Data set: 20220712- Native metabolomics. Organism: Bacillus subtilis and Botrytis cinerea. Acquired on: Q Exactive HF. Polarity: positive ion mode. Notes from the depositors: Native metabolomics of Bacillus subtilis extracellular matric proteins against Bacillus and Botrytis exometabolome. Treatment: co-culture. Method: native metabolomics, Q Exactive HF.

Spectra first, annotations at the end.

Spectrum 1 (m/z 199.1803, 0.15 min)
55.0549, 29; 72.0450, 56 "C3H6NO+"; 74.0970, 1000 "C4H12N+"; 83.0860, 80 "C6H11+";
100.0760, 277 "C5H10NO+"; 199.1802, 196 "precursor"
Spectrum 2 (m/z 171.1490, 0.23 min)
55.0549, 94 "C4H7+"; 72.0449, 915 "C3H6NO+"; 83.0861, 279 "C6H11+"; 89.0714, 1000 "C3H9N2O+";
171.1490, 807 "precursor"
Spectrum 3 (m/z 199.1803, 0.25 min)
55.0549, 25; 72.0152, 22; 72.0449, 67 "C3H6NO+"; 74.0970, 1000 "C4H12N+";
83.0859, 74 "C6H11+"; 100.0760, 281 "C5H10NO+"; 199.1803, 226 "precursor"
Spectrum 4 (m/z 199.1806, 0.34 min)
55.0549, 24; 69.0706, 25; 72.0449, 80 "C3H6NO+"; 74.0970, 1000 "C4H12N+";
83.0859, 70 "C6H11+"; 84.9601, 47; 100.0760, 280 "C5H10NO+"; 117.1024, 33;
194.9436, 48; 199.1806, 266 "precursor"
Spectrum 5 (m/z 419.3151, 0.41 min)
57.0705, 456 "C4H9+"; 71.0861, 1000 "C5H11+"; 81.1076, 30; 85.1016, 460 "C6H13+";
110.8405, 28; 115.0083, 27; 149.0233, 776 "C8H5O3+"; 186.8231, 38
Spectrum 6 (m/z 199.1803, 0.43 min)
55.0548, 31; 69.0704, 26; 72.0450, 63 "C3H6NO+"; 74.0970, 1000 "C4H12N+";
83.0859, 70 "C6H11+"; 84.9600, 45; 100.0760, 264 "C5H10NO+"; 117.1023, 28;
194.9434, 36; 199.1808, 197 "precursor"
Spectrum 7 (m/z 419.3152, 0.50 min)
57.0705, 487 "C4H9+"; 71.0861, 1000 "C5H11+"; 85.1016, 504 "C6H13+"; 149.0232, 885 "C8H5O3+";
285.2870, 36; 413.9612, 35
Spectrum 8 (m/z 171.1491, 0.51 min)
55.0549, 117 "C4H7+"; 70.9424, 28; 72.0450, 936 "C3H6NO+"; 83.0861, 274 "C6H11+";
88.9529, 31; 89.0714, 1000 "C3H9N2O+"; 106.9626, 20; 171.1491, 850 "precursor"
Spectrum 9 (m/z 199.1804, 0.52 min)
55.0548, 40 "C4H7+"; 69.0702, 29; 72.0450, 81 "C3H6NO+"; 74.0970, 1000 "C4H12N+";
83.0859, 73 "C6H11+"; 84.9599, 34; 100.0761, 267 "C5H10NO+"; 117.1023, 26;
194.9431, 27; 199.1806, 213 "precursor"
Spectrum 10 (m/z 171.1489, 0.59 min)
55.0549, 104 "C4H7+"; 69.0704, 30; 70.9422, 31; 72.0449, 1000 "C3H6NO+";
83.0860, 295 "C6H11+"; 88.9526, 42; 89.0714, 1000 "C3H9N2O+"; 147.9655, 20;
148.9772, 37; 171.1491, 860 "precursor"
Spectrum 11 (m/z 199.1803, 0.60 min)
55.0550, 24; 69.0703, 39; 72.0449, 83 "C3H6NO+"; 74.0970, 1000 "C4H12N+";
83.0861, 94 "C6H11+"; 84.9599, 34; 100.0760, 341 "C5H10NO+"; 117.1025, 32;
194.9436, 33; 199.1806, 232 "precursor"
Spectrum 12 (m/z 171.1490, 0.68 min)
55.0549, 116 "C4H7+"; 70.9425, 20; 72.0450, 891 "C3H6NO+"; 83.0860, 263 "C6H11+";
88.9526, 40; 89.0714, 1000 "C3H9N2O+"; 148.9766, 29; 171.1491, 839 "precursor"
Spectrum 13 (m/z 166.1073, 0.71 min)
56.0501, 99 "C3H6N+"; 58.0659, 84 "C3H8N+"; 74.0606, 105 "C3H8NO+"; 86.0604, 22;
118.0864, 895 "C5H12NO2+"; 122.0811, 50 "C4H12NO3+"; 166.1074, 1000 "precursor"
Spectrum 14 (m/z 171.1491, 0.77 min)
55.0550, 119 "C4H7+"; 72.0450, 925 "C3H6NO+"; 83.0860, 237 "C6H11+"; 88.9529, 36;
89.0714, 1000 "C3H9N2O+"; 171.1491, 847 "precursor"
Spectrum 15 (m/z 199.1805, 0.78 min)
55.0549, 39; 72.0450, 78 "C3H6NO+"; 74.0970, 1000 "C4H12N+"; 83.0861, 77 "C6H11+";
84.9600, 44; 100.0760, 269 "C5H10NO+"; 117.1028, 23; 194.9435, 35;
199.1807, 181 "precursor"
Spectrum 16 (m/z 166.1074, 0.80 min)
56.0501, 87 "C3H6N+"; 58.0658, 69 "C3H8N+"; 74.0606, 105 "C3H8NO+"; 118.0864, 841 "C5H12NO2+";
122.0813, 53 "C4H12NO3+"; 148.0973, 17; 166.1074, 1000 "precursor"
Spectrum 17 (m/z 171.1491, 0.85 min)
55.0549, 107 "C4H7+"; 72.0450, 892 "C3H6NO+"; 83.0860, 265 "C6H11+"; 88.9528, 31;
89.0714, 1000 "C3H9N2O+"; 171.1492, 797 "precursor"
Spectrum 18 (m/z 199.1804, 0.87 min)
55.0550, 25; 69.0705, 28; 72.0448, 73 "C3H6NO+"; 74.0970, 1000 "C4H12N+";
83.0862, 66 "C6H11+"; 84.9603, 63; 100.0760, 310 "C5H10NO+"; 117.1026, 23;
194.9449, 21; 199.1805, 258 "precursor"
Spectrum 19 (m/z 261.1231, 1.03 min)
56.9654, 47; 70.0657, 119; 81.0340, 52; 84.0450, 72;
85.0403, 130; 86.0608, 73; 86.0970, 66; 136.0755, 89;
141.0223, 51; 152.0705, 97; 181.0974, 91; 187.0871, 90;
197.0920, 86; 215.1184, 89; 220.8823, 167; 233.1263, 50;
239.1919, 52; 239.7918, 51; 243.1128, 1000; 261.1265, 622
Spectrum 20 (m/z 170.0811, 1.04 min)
124.0758, 24; 134.0600, 310 "C8H8NO+"; 152.0705, 1000 "C8H10NO2+"; 170.0811, 153 "precursor"
Spectrum 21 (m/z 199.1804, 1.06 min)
55.0549, 37; 69.0706, 27; 70.0657, 246 "C4H8N+"; 72.0450, 65 "C3H6NO+";
74.0970, 1000 "C4H12N+"; 83.0493, 23; 83.0861, 76 "C6H11+"; 86.0961, 20;
99.0444, 33; 100.0761, 281 "C5H10NO+"; 125.0608, 22; 125.0708, 120;
130.9818, 74; 139.0393, 23; 139.1232, 26; 144.9973, 139;
153.0550, 37; 153.1021, 342; 181.0488, 23; 181.0760, 343;
181.0970, 119; 199.1804, 250 "precursor"
Spectrum 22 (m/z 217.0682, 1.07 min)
55.0550, 33 "C4H7+"; 67.0542, 24 "C5H7+"; 79.0547, 33 "C6H7+"; 79.9140, 22;
81.0707, 23 "C6H9+"; 83.0497, 104 "C5H7O+"; 84.9601, 35; 97.0285, 25 "C5H5O2+";
97.0650, 24 "C6H9O+"; 99.0445, 34 "C5H7O2+"; 101.0595, 39 "C5H9O2+"; 111.0443, 92 "C6H7O2+";
125.0595, 41 "C7H9O2+"; 129.0542, 28 "C6H9O3+"; 155.0704, 129; 162.9688, 37;
173.0810, 83; 181.0506, 31; 185.0420, 435 "C6H10NaO5+"; 199.0581, 81 "C7H12NaO5+";
213.2141, 23; 217.0684, 1000 "precursor"

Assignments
1 (199.1803): C11H23N2O+; most likely C11H22N2O as [M+H]+. No structure assigned. Class: Organic carbonic acids and derivatives.
Candidates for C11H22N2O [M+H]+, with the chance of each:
- 3-cyclohexyl-1,1-diethylurea, CCN(CC)C(=O)NC1CCCCC1: 0.20
- something else: 0.80
2 (171.1490): C9H19N2O+; most likely C9H18N2O as [M+H]+. No structure assigned. (p = 0.91).
Candidates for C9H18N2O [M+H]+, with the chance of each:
- 3-Cyclohexyl-1,1-dimethylurea, CN(C)C(=O)NC1CCCCC1: 0.28
- something else: 0.72
3 (199.1803): C11H23N2O+; most likely C11H22N2O as [M+H]+. No structure assigned. Class: Organic carbonic acids and derivatives. (p = 0.96).
Candidates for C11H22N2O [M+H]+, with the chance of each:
- 3-cyclohexyl-1,1-diethylurea, CCN(CC)C(=O)NC1CCCCC1: 0.20
- something else: 0.80
4 (199.1806): C11H23N2O+; most likely C11H22N2O as [M+H]+. No structure assigned. Class: Organic carbonic acids and derivatives.
Candidates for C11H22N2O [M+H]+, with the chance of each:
- 3-cyclohexyl-1,1-diethylurea, CCN(CC)C(=O)NC1CCCCC1: 0.20
- something else: 0.80
5 (419.3151): Formula only (level 4): C26H42O4, [M+H]+.
6 (199.1803): C11H23N2O+; most likely C11H22N2O as [M+H]+. No structure assigned. Class: Organic carbonic acids and derivatives.
Candidates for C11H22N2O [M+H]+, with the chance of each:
- 3-cyclohexyl-1,1-diethylurea, CCN(CC)C(=O)NC1CCCCC1: 0.20
- something else: 0.80
7 (419.3152): C26H43O4+ fits the precursor and fragments; [M+H]+ of C26H42O4. Structure not assigned.
8 (171.1491): C9H19N2O+; most likely C9H18N2O as [M+H]+. No structure assigned. (p = 0.90).
Candidates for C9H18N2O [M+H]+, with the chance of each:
- 3-Cyclohexyl-1,1-dimethylurea, CN(C)C(=O)NC1CCCCC1: 0.28
- something else: 0.72
9 (199.1804): C11H23N2O+; most likely C11H22N2O as [M+H]+. No structure assigned. Class: Organic carbonic acids and derivatives. (p = 0.96).
Candidates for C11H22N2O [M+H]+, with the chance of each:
- 3-cyclohexyl-1,1-diethylurea, CCN(CC)C(=O)NC1CCCCC1: 0.20
- something else: 0.80
10 (171.1489): C9H19N2O+; most likely C9H18N2O as [M+H]+. No structure assigned.
Candidates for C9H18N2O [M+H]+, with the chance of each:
- 3-Cyclohexyl-1,1-dimethylurea, CN(C)C(=O)NC1CCCCC1: 0.28
- something else: 0.72
11 (199.1803): C11H23N2O+; most likely C11H22N2O as [M+H]+. No structure assigned. Class: Organic carbonic acids and derivatives. (p = 0.96).
Candidates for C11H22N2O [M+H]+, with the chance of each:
- 3-cyclohexyl-1,1-diethylurea, CCN(CC)C(=O)NC1CCCCC1: 0.20
- something else: 0.80
12 (171.1490): C9H19N2O+; most likely C9H18N2O as [M+H]+. No structure assigned.
Candidates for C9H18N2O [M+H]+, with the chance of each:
- 3-Cyclohexyl-1,1-dimethylurea, CN(C)C(=O)NC1CCCCC1: 0.28
- something else: 0.72
13 (166.1073): Ion formula C6H16NO4+; adduct and structure open. Class: Organonitrogen compounds.
14 (171.1491): C9H19N2O+; most likely C9H18N2O as [M+H]+. No structure assigned.
Candidates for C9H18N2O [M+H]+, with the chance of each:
- 3-Cyclohexyl-1,1-dimethylurea, CN(C)C(=O)NC1CCCCC1: 0.28
- something else: 0.72
15 (199.1805): C11H23N2O+; most likely C11H22N2O as [M+H]+. No structure assigned. Class: Organic carbonic acids and derivatives.
Candidates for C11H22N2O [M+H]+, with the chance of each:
- 3-cyclohexyl-1,1-diethylurea, CCN(CC)C(=O)NC1CCCCC1: 0.20
- something else: 0.80
16 (166.1074): Ion formula C6H16NO4+; adduct and structure open. Class: Organonitrogen compounds. (p = 1.00)
17 (171.1491): C9H19N2O+; most likely C9H18N2O as [M+H]+. No structure assigned.
Candidates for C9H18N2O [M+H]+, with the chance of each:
- 3-Cyclohexyl-1,1-dimethylurea, CN(C)C(=O)NC1CCCCC1: 0.28
- something else: 0.72
18 (199.1804): C11H23N2O+; most likely C11H22N2O as [M+H]+. No structure assigned. Class: Organic carbonic acids and derivatives.
Candidates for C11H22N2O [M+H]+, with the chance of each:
- 3-cyclohexyl-1,1-diethylurea, CCN(CC)C(=O)NC1CCCCC1: 0.20
- something else: 0.80
19 (261.1231): No annotation.
20 (170.0811): C8H11NO3, seen as [M+H]+; assigned to pyridoxine, Cc1ncc(CO)c(CO)c1O. Class: Pyridines and derivatives. (p = 0.91).
Candidates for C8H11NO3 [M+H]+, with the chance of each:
- pyridoxine, Cc1ncc(CO)c(CO)c1O: 0.91
- something else: 0.09
21 (199.1804): C11H23N2O+; most likely C11H22N2O as [M+H]+. No structure assigned. Class: Organic carbonic acids and derivatives.
Candidates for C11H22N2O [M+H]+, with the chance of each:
- 3-cyclohexyl-1,1-diethylurea, CCN(CC)C(=O)NC1CCCCC1: 0.46
- something else: 0.54
22 (217.0682): C7H14NaO6+; most likely C7H14O6 as [M+Na]+. No structure assigned.
